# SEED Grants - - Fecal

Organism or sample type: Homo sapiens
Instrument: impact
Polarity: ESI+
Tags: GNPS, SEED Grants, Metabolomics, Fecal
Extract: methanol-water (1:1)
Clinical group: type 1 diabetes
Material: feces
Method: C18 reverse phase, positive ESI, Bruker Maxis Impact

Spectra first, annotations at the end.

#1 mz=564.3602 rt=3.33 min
89.0611, 6050 (C4H9O2+);
103.0409, 1157 (C4H7O3+);
133.0871, 9067 (C6H13O3+);
177.1140, 4841 (C8H17O4+);
181.0504, 1131 (C9H9O4+);
181.0856, 1105 (C10H13O3+);
263.0846, 1170;
267.1581, 10000 (C15H23O4+);
268.1613, 1179;
275.1286, 1161 (C16H19O4+);
293.1411, 2556 (C16H21O5+);
301.0970, 2737;
305.1365, 967;
307.1552, 889 (C17H23O5+);
319.1099, 5151;
320.1125, 958;
321.1321, 1956;
323.1499, 4072;
337.1063, 3467;
365.1360, 911;
547.3348, 2090 (C24H51O13+ (NH3 lost));
561.1593, 2388
#2 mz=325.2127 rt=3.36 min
169.0741, 383;
193.1355, 800 (C11H17N2O+);
211.0661, 341;
211.1448, 445 (C11H19N2O2+);
215.0266, 410;
247.0854, 446;
261.1989, 1660 (C16H25N2O+ (CH2O2 + H2O lost));
262.2047, 367;
265.1433, 366 (C15H21O4+ (C2H8N2 lost));
279.2093, 674 (C16H27N2O2+ (CH2O2 lost));
283.1207, 439;
289.1935, 3752 (C17H25N2O2+ (2 H2O lost));
290.1945, 545;
301.1344, 580;
307.2032, 8262 (C17H27N2O3+ (H2O lost));
308.2094, 1410;
323.1479, 354;
323.1962, 609;
325.2133, 10000 (C17H29N2O4+ (precursor))
#3 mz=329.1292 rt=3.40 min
149.0613, 1744;
159.0354, 1512 (C9H4FN2+);
167.0614, 2213;
169.0766, 1635;
182.0825, 1711 (C9H12NO3+);
185.0506, 3604 (C11H6FN2+);
187.0661, 1389 (C11H8FN2+);
189.0458, 1506 (C10H6FN2O+);
203.0615, 6304 (C11H8FN2O+);
211.0667, 2881 (C13H8FN2+);
215.0637, 2278 (C12H8FN2O+);
221.0721, 1659;
225.0798, 1389;
229.0781, 5605;
243.0913, 1744;
247.0876, 8286;
265.1099, 1558;
267.0935, 1350 (C16H12FN2O+ (C2H6O2 lost));
283.1226, 7085 (C17H16FN2O+ (CH2O2 lost));
285.1056, 2266 (C16H14FN2O2+ (C2H4O lost));
301.1343, 10000 (C17H18FN2O2+ (CO lost));
329.1285, 1328 (C18H18FN2O3+ (precursor))
#4 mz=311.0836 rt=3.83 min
92.0503, 2203 (C6H6N+);
108.0455, 3901 (C6H6NO+);
141.0549, 406 (C7H9O3+);
154.0631, 1168;
155.0704, 850 (C8H11O3+);
156.0133, 4155 (C6H6NO2S+);
156.0787, 10000;
157.0818, 523;
173.0598, 864;
218.0252, 753;
230.0821, 475;
245.1058, 1328 (C12H13N4O2+ (H2O2S lost));
311.0839, 1877 (C12H15N4O4S+ (precursor))
#5 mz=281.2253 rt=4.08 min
152.1326, 1310;
165.1406, 655 (C10H17N2+);
235.2197, 1921 (C15H27N2+ (CH2O2 lost));
263.2146, 10000 (C16H27N2O+ (H2O lost));
264.2179, 1564;
281.2255, 6880 (C16H29N2O2+ (precursor))
#6 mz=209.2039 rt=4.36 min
84.9613, 315;
91.0554, 322 (C7H7+);
95.0593, 651 (C5H7N2+);
96.0679, 211;
105.0357, 3879;
105.0693, 189 (C8H9+);
109.0779, 371 (C6H9N2+);
135.1161, 218 (C10H15+ (C3H10N2 lost));
138.9662, 425;
139.1240, 809 (C8H15N2+ (C5H10 lost));
149.0612, 1572;
152.1330, 4685;
153.1351, 356;
156.9754, 465;
165.1405, 720 (C10H17N2+ (C3H8 lost));
166.1240, 193;
166.1462, 248;
174.9863, 1117;
184.9713, 404;
209.2042, 10000
#7 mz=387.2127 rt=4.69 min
83.0875, 1884 (C6H11+);
93.0719, 1735;
97.1016, 3860 (C7H13+);
107.0861, 3047;
109.1037, 2401;
125.0976, 2986 (C8H13O+);
189.1133, 1721;
217.0785, 1890 (C12H10FN2O+);
227.0614, 3752 (C13H8FN2O+);
229.0798, 1829 (C13H10FN2O+);
245.0722, 9453 (C13H10FN2O2+);
246.0766, 1735;
247.0897, 3208 (C13H12FN2O2+);
263.0833, 10000 (C13H12FN2O3+);
269.1105, 3188 (C16H14FN2O+);
283.0901, 1755;
287.1225, 2649;
301.1003, 5220 (C16H14FN2O3+ (C6H14 lost));
351.1904, 3389 (C22H24FN2O+ (2 H2O lost));
369.2011, 4883 (C22H26FN2O2+ (H2O lost));
385.2612, 2434;
387.2104, 4358 (C22H28FN2O3+ (precursor))

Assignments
1 (564.3602): Composition C24H54NO13+; not identified further.
2 (325.2127): Likely formula C17H28N2O4 ([M+H]+, ion C17H29N2O4+).
3 (329.1292): Level 4: C18H17FN2O3 | [M+H]+.
4 (311.0836): Composition C12H15N4O4S+; not identified further.
5 (281.2253): Likely formula C16H28N2O2 ([M+H]+, ion C16H29N2O2+).
6 (209.2039): Likely formula C13H24N2 ([M+H]+, ion C13H25N2+).
Ranked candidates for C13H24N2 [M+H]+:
  24% 2,5-dipentyl-1H-imidazole, CCCCCc1cnc(CCCCC)[nH]1
  9% 3,5-dipentyl-1H-pyrazole, CCCCCc1cc(CCCCC)[nH]n1
  8% 4,5-dipentyl-1H-imidazole, CCCCCc1nc[nH]c1CCCCC
  59% other
7 (387.2127): The ion is best explained as C22H28FN2O3+.
